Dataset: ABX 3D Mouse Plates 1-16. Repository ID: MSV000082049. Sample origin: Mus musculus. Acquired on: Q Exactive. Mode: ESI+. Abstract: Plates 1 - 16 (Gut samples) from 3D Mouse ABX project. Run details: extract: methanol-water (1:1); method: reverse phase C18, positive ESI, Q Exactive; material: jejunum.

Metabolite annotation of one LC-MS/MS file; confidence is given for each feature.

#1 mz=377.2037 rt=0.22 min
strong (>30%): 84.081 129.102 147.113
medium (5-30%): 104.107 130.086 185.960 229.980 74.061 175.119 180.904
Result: Likely formula C15H28N4O7 ([M+H]+, ion C15H29N4O7+).
Peak assignments: 74.061 C3H8NO+; 84.081 C5H10N+; 104.107 C5H14NO+; 130.086 C6H12NO2+; 147.113 C6H15N2O2+; 175.119 C6H15N4O2+

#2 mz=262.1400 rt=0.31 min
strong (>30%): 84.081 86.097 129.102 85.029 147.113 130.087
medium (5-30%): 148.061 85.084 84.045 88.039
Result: Ion formula C10H20N3O5+; adduct and structure open. Class: Carboxylic acids and derivatives.
Peak assignments: 84.045 C4H6NO+; 84.081 C5H10N+; 85.029 C4H5O2+; 86.097 C5H12N+; 88.039 C3H6NO2+; 130.087 C6H12NO2+; 147.113 C6H15N2O2+; 148.061 C5H10NO4+

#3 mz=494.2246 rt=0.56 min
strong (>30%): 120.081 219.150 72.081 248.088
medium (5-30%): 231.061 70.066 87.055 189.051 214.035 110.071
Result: Ion formula C22H32N5O8+; adduct and structure open. Class: Polypeptides.
Peak assignments: 70.066 C4H8N+; 72.081 C4H10N+; 87.055 C3H7N2O+; 110.071 C5H8N3+; 120.081 C8H10N+; 189.051 C6H9N2O5+; 214.035 C8H8NO6+; 219.150 C13H19N2O+; 231.061 C8H11N2O6+; 248.088 C8H14N3O6+

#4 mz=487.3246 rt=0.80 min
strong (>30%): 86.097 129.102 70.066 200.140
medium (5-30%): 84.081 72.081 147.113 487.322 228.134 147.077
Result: Likely formula C22H42N6O6 ([M+H]+, ion C22H43N6O6+). Class: Polypeptides.
Peak assignments: 70.066 C4H8N+; 72.081 C4H10N+; 84.081 C5H10N+; 86.097 C5H12N+; 147.077 C5H11N2O3+; 147.113 C6H15N2O2+; 200.140 C9H18N3O2+; 228.134 C10H18N3O3+; 487.322 C22H43N6O6+ precursor

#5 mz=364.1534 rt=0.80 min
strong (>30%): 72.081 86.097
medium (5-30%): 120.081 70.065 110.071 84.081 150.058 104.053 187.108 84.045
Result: Likely formula C14H25N3O6S ([M+H]+, ion C14H26N3O6S+).
Peak assignments: 70.065 C4H8N+; 72.081 C4H10N+; 84.045 C4H6NO+; 84.081 C5H10N+; 86.097 C5H12N+; 104.053 C4H10NS+; 110.071 C5H8N3+; 120.081 C8H10N+; 150.058 C5H12NO2S+; 187.108 C8H15N2O3+

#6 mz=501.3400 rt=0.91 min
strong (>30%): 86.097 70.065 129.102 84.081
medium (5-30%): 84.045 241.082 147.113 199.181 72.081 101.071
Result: Likely formula C23H44N6O6 ([M+H]+, ion C23H45N6O6+).
Peak assignments: 70.065 C4H8N+; 72.081 C4H10N+; 84.045 C4H6NO+; 84.081 C5H10N+; 86.097 C5H12N+; 101.071 C4H9N2O+; 147.113 C6H15N2O2+; 199.181 C11H23N2O+; 241.082 C10H13N2O5+
Ranked candidates for C23H44N6O6 [M+H]+: 4% CCC(C)C(NC(=O)C(N)CCC(N)=O)C(=O)NC(CC(C)C)C(=O)NC(CCCCN)C(=O)O (in silico); 4% CC(C)CC(NC(=O)C(N)CCC(N)=O)C(=O)NC(CC(C)C)C(=O)NC(CCCCN)C(=O)O (in silico); 3% CCC(C)C(NC(=O)C(N)CCC(N)=O)C(=O)NC(C(=O)NC(CCCCN)C(=O)O)C(C)CC (in silico); 89% none of these

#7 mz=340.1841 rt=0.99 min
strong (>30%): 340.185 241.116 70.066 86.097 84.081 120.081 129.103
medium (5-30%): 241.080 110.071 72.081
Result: Likely formula C14H27N3O5 ([M+Na]+, ion C14H27N3NaO5+). This ion alone may not settle the call.
Peak assignments: 70.066 C4H8N+; 72.081 C4H10N+; 84.081 C5H10N+; 86.097 C5H12N+; 110.071 C5H8N3+; 120.081 C8H10N+; 241.080 C8H14N2NaO5+; 241.116 C9H18N2NaO4+; 340.185 C14H27N3NaO5+ precursor

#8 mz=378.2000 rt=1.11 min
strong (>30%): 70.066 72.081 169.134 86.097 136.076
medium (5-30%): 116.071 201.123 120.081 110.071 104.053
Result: Ion formula C17H29N3NaO5+; adduct and structure open. This ion alone may not settle the call.
Peak assignments: 70.066 C4H8N+; 72.081 C4H10N+; 86.097 C5H12N+; 110.071 C5H8N3+; 116.071 C5H10NO2+; 120.081 C8H10N+; 136.076 C8H10NO+; 169.134 C9H17N2O+; 201.123 C9H17N2O3+

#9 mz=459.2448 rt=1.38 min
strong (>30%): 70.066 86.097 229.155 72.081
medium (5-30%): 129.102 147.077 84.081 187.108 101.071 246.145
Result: Ion formula C20H35N4O8+; adduct and structure open.
Peak assignments: 70.066 C4H8N+; 72.081 C4H10N+; 84.081 C5H10N+; 86.097 C5H12N+; 101.071 C4H9N2O+; 147.077 C5H11N2O3+; 187.108 C8H15N2O3+; 229.155 C11H21N2O3+; 246.145 C10H20N3O4+

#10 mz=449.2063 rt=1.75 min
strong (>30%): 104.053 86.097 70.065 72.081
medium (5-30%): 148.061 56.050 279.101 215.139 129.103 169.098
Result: Likely formula C18H32N4O7S ([M+H]+, ion C18H33N4O7S+).
Peak assignments: 56.050 C3H6N+; 70.065 C4H8N+; 72.081 C4H10N+; 86.097 C5H12N+; 104.053 C4H10NS+; 148.061 C5H10NO4+; 169.098 C8H13N2O2+; 215.139 C10H19N2O3+; 279.101 C10H19N2O5S+
Ranked candidates for C18H32N4O7S [M+H]+: 16% CSCCC(NC(=O)CNC(=O)C(N)CC(C)C)C(=O)NC(CCC(=O)O)C(=O)O (in silico); 4% CCC(C)C(N)C(=O)NCC(=O)NC(CCSC)C(=O)NC(CCC(=O)O)C(=O)O (in silico); 80% none of these

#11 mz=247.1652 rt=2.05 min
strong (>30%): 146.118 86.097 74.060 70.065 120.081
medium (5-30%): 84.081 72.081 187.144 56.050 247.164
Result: Likely formula C11H22N2O4 ([M+H]+, ion C11H23N2O4+). Class: Carboxylic acids and derivatives.
Peak assignments: 56.050 C3H6N+; 70.065 C4H8N+; 72.081 C4H10N+; 74.060 C3H8NO+; 84.081 C5H10N+; 86.097 C5H12N+; 120.081 C8H10N+; 146.118 C7H16NO2+; 187.144 C9H19N2O2+; 247.164 C11H23N2O4+ precursor
Ranked candidates for C11H22N2O4 [M+H]+: 10% COC(=O)C(CC(C)C)NC(=O)C(N)C(C)O (in silico); 3% CCC(C)C(NC(=O)C(N)C(C)O)C(=O)OC (in silico); 87% none of these

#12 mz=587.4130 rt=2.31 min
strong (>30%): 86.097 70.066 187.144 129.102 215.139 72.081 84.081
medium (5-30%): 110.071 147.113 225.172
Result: Likely formula C28H54N6O7 ([M+H]+, ion C28H55N6O7+).
Peak assignments: 70.066 C4H8N+; 72.081 C4H10N+; 84.081 C5H10N+; 86.097 C5H12N+; 110.071 C5H8N3+; 147.113 C6H15N2O2+; 187.144 C9H19N2O2+; 215.139 C10H19N2O3+; 225.172 C11H21N4O+

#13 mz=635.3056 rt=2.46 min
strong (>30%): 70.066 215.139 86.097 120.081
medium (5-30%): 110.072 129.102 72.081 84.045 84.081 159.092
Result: Ion formula C29H43N6O10+; adduct and structure open.
Peak assignments: 70.066 C4H8N+; 72.081 C4H10N+; 84.045 C4H6NO+; 84.081 C5H10N+; 86.097 C5H12N+; 110.072 C5H8N3+; 120.081 C8H10N+; 159.092 C10H11N2+; 215.139 C10H19N2O3+

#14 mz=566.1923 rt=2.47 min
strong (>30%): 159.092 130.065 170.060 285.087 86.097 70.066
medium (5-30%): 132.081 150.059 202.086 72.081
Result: Likely formula C24H31N5O9S ([M+H]+, ion C24H32N5O9S+).
Peak assignments: 70.066 C4H8N+; 72.081 C4H10N+; 86.097 C5H12N+; 130.065 C9H8N+; 132.081 C9H10N+; 150.059 C5H12NO2S+; 159.092 C10H11N2+; 202.086 C12H12NO2+
Ranked candidates for C24H31N5O9S [M+H]+: 22% CSCCC(NC(=O)C(CC(=O)O)NC(=O)C(CC(=O)O)NC(=O)C(N)Cc1c[nH]c2ccccc12)C(=O)O (in silico); 78% none of these

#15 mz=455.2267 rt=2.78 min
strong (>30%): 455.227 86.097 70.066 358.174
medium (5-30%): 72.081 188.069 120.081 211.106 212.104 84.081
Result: Likely formula C22H32N4O5 ([M+Na]+, ion C22H32N4NaO5+). This ion alone may not settle the call.
Peak assignments: 70.066 C4H8N+; 72.081 C4H10N+; 84.081 C5H10N+; 86.097 C5H12N+; 120.081 C8H10N+; 188.069 C9H11NNaO2+; 211.106 C8H16N2NaO3+; 212.104 C9H14N3O3+; 358.174 C17H25N3NaO4+; 455.227 C22H32N4NaO5+ precursor

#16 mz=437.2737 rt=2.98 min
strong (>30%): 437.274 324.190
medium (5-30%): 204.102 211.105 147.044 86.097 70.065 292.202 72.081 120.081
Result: Likely formula C20H38N4O5 ([M+Na]+, ion C20H38N4NaO5+).
Peak assignments: 70.065 C4H8N+; 72.081 C4H10N+; 86.097 C5H12N+; 120.081 C8H10N+; 147.044 C9H7O2+; 204.102 C12H14NO2+; 211.105 C8H16N2NaO3+; 292.202 C16H26N3O2+; 324.190 C14H27N3NaO4+; 437.274 C20H38N4NaO5+ precursor

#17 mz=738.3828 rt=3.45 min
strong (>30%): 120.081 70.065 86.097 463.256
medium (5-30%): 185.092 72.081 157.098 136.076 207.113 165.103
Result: Likely formula C37H51N7O9 ([M+H]+, ion C37H52N7O9+).
Peak assignments: 70.065 C4H8N+; 72.081 C4H10N+; 86.097 C5H12N+; 120.081 C8H10N+; 136.076 C8H10NO+; 157.098 C7H13N2O2+; 165.103 C9H13N2O+; 185.092 C8H13N2O3+; 207.113 C11H15N2O2+; 463.256 C23H35N4O6+

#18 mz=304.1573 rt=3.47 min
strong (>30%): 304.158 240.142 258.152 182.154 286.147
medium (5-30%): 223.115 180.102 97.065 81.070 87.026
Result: Likely formula C14H25NO4S ([M+H]+, ion C14H26NO4S+).
Peak assignments: 81.070 C6H9+; 87.026 C4H7S+; 97.065 C6H9O+; 180.102 C10H14NO2+; 182.154 C11H20NO+; 223.115 C13H19OS+; 240.142 C13H22NOS+; 258.152 C13H24NO2S+; 286.147 C14H24NO3S+; 304.158 C14H26NO4S+ precursor
Ranked candidates for C14H25NO4S [M+H]+: 15% O=C(O)CCCCCCCCCC1NC(C(=O)O)CS1 (in silico); 85% none of these

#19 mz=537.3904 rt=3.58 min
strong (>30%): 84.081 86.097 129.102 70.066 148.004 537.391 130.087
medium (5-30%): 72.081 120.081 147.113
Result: Likely formula C30H52N2O6 ([M+H]+, ion C30H53N2O6+).
Peak assignments: 70.066 C4H8N+; 72.081 C4H10N+; 84.081 C5H10N+; 86.097 C5H12N+; 120.081 C8H10N+; 130.087 C6H12NO2+; 147.113 C6H15N2O2+; 537.391 C30H53N2O6+ precursor

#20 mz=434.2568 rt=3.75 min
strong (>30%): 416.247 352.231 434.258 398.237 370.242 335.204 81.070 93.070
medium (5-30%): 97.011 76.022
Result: Likely formula C21H39NO6S ([M+H]+, ion C21H40NO6S+).
Peak assignments: 76.022 C2H6NS+; 81.070 C6H9+; 93.070 C7H9+; 97.011 C5H5S+; 335.204 C20H31O2S+; 352.231 C20H34NO2S+; 370.242 C20H36NO3S+; 398.237 C21H36NO4S+; 416.247 C21H38NO5S+; 434.258 C21H40NO6S+ precursor

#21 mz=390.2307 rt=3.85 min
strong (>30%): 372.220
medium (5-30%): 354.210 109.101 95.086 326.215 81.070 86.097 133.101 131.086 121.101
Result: C19H36NO5S+ fits the precursor and fragments; [M+H]+ of C19H35NO5S. Structure not assigned.
Peak assignments: 81.070 C6H9+; 86.097 C5H12N+; 95.086 C7H11+; 109.101 C8H13+; 121.101 C9H13+; 131.086 C10H11+; 133.101 C10H13+; 326.215 C18H32NO2S+; 354.210 C19H32NO3S+; 372.220 C19H34NO4S+

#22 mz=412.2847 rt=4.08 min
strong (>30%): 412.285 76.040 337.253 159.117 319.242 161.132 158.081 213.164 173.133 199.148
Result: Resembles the [M+H-2H2O]+ spectrum of Glycoursodeoxycholic acid (CC(CCC(=O)NCC(=O)O)C1CCC2C3C(O)CC4CC(O)CCC4(C)C3CCC12C, m/z 414.3003); the precursor differs by -H2. That gives C26H38NO3+. The formula is firmer than the structure.
Peak assignments: 76.040 C2H6NO2+; 158.081 C7H12NO3+; 159.117 C12H15+; 161.132 C12H17+; 173.133 C13H17+; 199.148 C15H19+; 213.164 C16H21+; 319.242 C24H31+; 337.253 C24H33O+; 412.285 C26H38NO3+ precursor

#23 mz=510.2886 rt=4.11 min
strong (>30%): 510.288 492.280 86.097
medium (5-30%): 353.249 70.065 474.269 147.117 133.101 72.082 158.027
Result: Ion formula probably C27H44NO6S+.
Peak assignments: 70.065 C4H8N+; 72.082 C4H10N+; 86.097 C5H12N+; 133.101 C10H13+; 147.117 C11H15+; 158.027 C6H8NO2S+; 353.249 C24H33O2+; 474.269 C27H40NO4S+; 492.280 C27H42NO5S+; 510.288 C27H44NO6S+ precursor

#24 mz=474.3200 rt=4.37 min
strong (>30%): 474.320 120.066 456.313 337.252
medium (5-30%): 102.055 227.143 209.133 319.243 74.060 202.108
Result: Ion formula C28H44NO5+; adduct and structure open. Class: Steroids and steroid derivatives.
Peak assignments: 74.060 C3H8NO+; 102.055 C4H8NO2+; 120.066 C4H10NO3+; 202.108 C9H16NO4+; 209.133 C16H17+; 227.143 C16H19O+; 337.252 C24H33O+; 456.313 C28H42NO4+; 474.320 C28H44NO5+ precursor

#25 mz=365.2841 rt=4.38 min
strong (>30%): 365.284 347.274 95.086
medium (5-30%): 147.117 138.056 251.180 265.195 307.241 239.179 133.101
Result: Ion formula probably C26H37O+.
Peak assignments: 95.086 C7H11+; 133.101 C10H13+; 147.117 C11H15+; 239.179 C18H23+; 251.180 C19H23+; 265.195 C20H25+; 347.274 C26H35+; 365.284 C26H37O+ precursor

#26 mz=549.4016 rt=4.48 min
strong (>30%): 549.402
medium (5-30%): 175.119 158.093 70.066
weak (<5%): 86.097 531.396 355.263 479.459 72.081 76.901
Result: Likely formula C30H52N4O5 ([M+H]+, ion C30H53N4O5+).
Peak assignments: 70.066 C4H8N+; 72.081 C4H10N+; 86.097 C5H12N+; 158.093 C6H12N3O2+; 175.119 C6H15N4O2+; 355.263 C24H35O2+; 549.402 C30H53N4O5+ precursor

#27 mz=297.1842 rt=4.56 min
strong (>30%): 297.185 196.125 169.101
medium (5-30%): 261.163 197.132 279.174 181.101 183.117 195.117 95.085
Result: Ion formula C20H25O2+; adduct and structure open.
Peak assignments: 95.085 C7H11+; 169.101 C13H13+; 181.101 C14H13+; 183.117 C14H15+; 195.117 C15H15+; 196.125 C15H16+•; 197.132 C15H17+; 261.163 C20H21+; 279.174 C20H23O+; 297.185 C20H25O2+ precursor

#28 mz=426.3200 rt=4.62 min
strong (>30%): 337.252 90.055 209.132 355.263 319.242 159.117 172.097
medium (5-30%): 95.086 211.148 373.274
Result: Ion formula C24H44NO5+; adduct and structure open. Class: Steroids and steroid derivatives.
Peak assignments: 95.086 C7H11+; 159.117 C12H15+; 172.097 C8H14NO3+; 209.132 C16H17+; 211.148 C16H19+; 337.252 C24H33O+; 355.263 C24H35O2+; 373.274 C24H37O3+

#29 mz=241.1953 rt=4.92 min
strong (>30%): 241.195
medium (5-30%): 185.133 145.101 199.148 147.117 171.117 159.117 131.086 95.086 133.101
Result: Likely formula C18H28O2 ([M+H-2H2O]+, ion C18H25+).
Peak assignments: 95.086 C7H11+; 131.086 C10H11+; 133.101 C10H13+; 145.101 C11H13+; 147.117 C11H15+; 159.117 C12H15+; 171.117 C13H15+; 185.133 C14H17+; 199.148 C15H19+; 241.195 C18H25+ precursor
Ranked candidates: 26% 19 norandrosterone, CC12CCC3C4CCC(O)CC4CCC3C1CCC2=O as [M+H-2H2O]+; 8% CC1=C2CCC3C4=C(CCC3C2CC1)CC(O)CC4 as [M+H-H2O]+; 3% CC12CCC3C4=C(CCCC4)CCC3C1CCC2=O as [M+H-H2O]+; 63% none of these

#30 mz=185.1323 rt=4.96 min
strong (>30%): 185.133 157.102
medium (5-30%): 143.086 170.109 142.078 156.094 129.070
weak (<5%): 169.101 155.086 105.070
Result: Ion formula C14H17+; adduct and structure open.
Peak assignments: 105.070 C8H9+; 129.070 C10H9+; 142.078 C11H10+•; 143.086 C11H11+; 155.086 C12H11+; 156.094 C12H12+•; 157.102 C12H13+; 169.101 C13H13+; 170.109 C13H14+•; 185.133 C14H17+ precursor

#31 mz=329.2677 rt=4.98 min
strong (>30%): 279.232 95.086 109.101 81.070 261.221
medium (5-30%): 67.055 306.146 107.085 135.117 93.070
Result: Likely formula C19H36O4 ([M+H]+, ion C19H37O4+).
Peak assignments: 67.055 C5H7+; 81.070 C6H9+; 93.070 C7H9+; 95.086 C7H11+; 107.085 C8H11+; 109.101 C8H13+; 135.117 C10H15+; 261.221 C18H29O+; 279.232 C18H31O2+

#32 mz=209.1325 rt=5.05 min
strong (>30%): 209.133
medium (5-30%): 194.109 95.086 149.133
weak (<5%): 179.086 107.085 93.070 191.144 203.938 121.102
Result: Ion formula probably C16H17+.
Peak assignments: 93.070 C7H9+; 95.086 C7H11+; 107.085 C8H11+; 121.102 C9H13+; 179.086 C14H11+; 194.109 C15H14+•; 209.133 C16H17+ precursor

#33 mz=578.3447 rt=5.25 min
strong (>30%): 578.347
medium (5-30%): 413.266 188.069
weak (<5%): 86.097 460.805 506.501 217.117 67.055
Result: [M+Na]+ of C33H49NO6: Phe-CA, CC(CCC(=O)NC(Cc1ccccc1)C(=O)O)C1CCC2C3C(O)CC4CC(O)CCC4(C)C3CC(O)C12C, or an isomer much like it. Class: Steroids and steroid derivatives.
Peak assignments: 67.055 C5H7+; 86.097 C5H12N+; 188.069 C9H11NNaO2+; 413.266 C24H38NaO4+; 578.347 C33H49NNaO6+ precursor
Ranked candidates for C33H49NO6 [M+Na]+: 9% Phe-CA, CC(CCC(=O)NC(Cc1ccccc1)C(=O)O)C1CCC2C3C(O)CC4CC(O)CCC4(C)C3CC(O)C12C; 5% CC(CCC(=O)NCC(=O)OCc1ccccc1)C1CCC2C3C(O)CC4CC(O)CCC4(C)C3CC(O)C12C; 86% none of these

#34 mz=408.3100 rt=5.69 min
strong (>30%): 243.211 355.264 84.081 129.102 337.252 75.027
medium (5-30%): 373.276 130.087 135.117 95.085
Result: Ion formula C24H42NO4+; adduct and structure open.
Peak assignments: 95.085 C7H11+; 135.117 C10H15+; 243.211 C18H27+; 337.252 C24H33O+; 355.264 C24H35O2+

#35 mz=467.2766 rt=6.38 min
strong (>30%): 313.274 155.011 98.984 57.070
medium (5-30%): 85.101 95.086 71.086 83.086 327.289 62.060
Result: Ion formula probably C22H44O8P+.
Peak assignments: 57.070 C4H9+; 71.086 C5H11+; 83.086 C6H11+; 85.101 C6H13+; 95.086 C7H11+; 98.984 H4O4P+; 155.011 C3H8O5P+; 313.274 C19H37O3+; 327.289 C20H39O3+

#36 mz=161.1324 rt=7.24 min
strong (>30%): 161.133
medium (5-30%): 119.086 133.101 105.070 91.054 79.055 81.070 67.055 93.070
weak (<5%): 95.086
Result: Ion formula C12H17+; adduct and structure open.
Peak assignments: 67.055 C5H7+; 79.055 C6H7+; 81.070 C6H9+; 91.054 C7H7+; 93.070 C7H9+; 95.086 C7H11+; 105.070 C8H9+; 119.086 C9H11+; 133.101 C10H13+; 161.133 C12H17+ precursor

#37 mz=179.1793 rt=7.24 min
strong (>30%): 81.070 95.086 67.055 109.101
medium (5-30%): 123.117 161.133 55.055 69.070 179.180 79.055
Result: Ion formula C13H23+; adduct and structure open.
Peak assignments: 55.055 C4H7+; 67.055 C5H7+; 69.070 C5H9+; 79.055 C6H7+; 81.070 C6H9+; 95.086 C7H11+; 109.101 C8H13+; 123.117 C9H15+; 179.180 C13H23+ precursor

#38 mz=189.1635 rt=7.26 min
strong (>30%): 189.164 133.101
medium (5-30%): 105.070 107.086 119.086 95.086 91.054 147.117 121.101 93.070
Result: Ion formula C14H21+; adduct and structure open.
Peak assignments: 91.054 C7H7+; 93.070 C7H9+; 95.086 C7H11+; 105.070 C8H9+; 107.086 C8H11+; 119.086 C9H11+; 121.101 C9H13+; 133.101 C10H13+; 147.117 C11H15+; 189.164 C14H21+ precursor
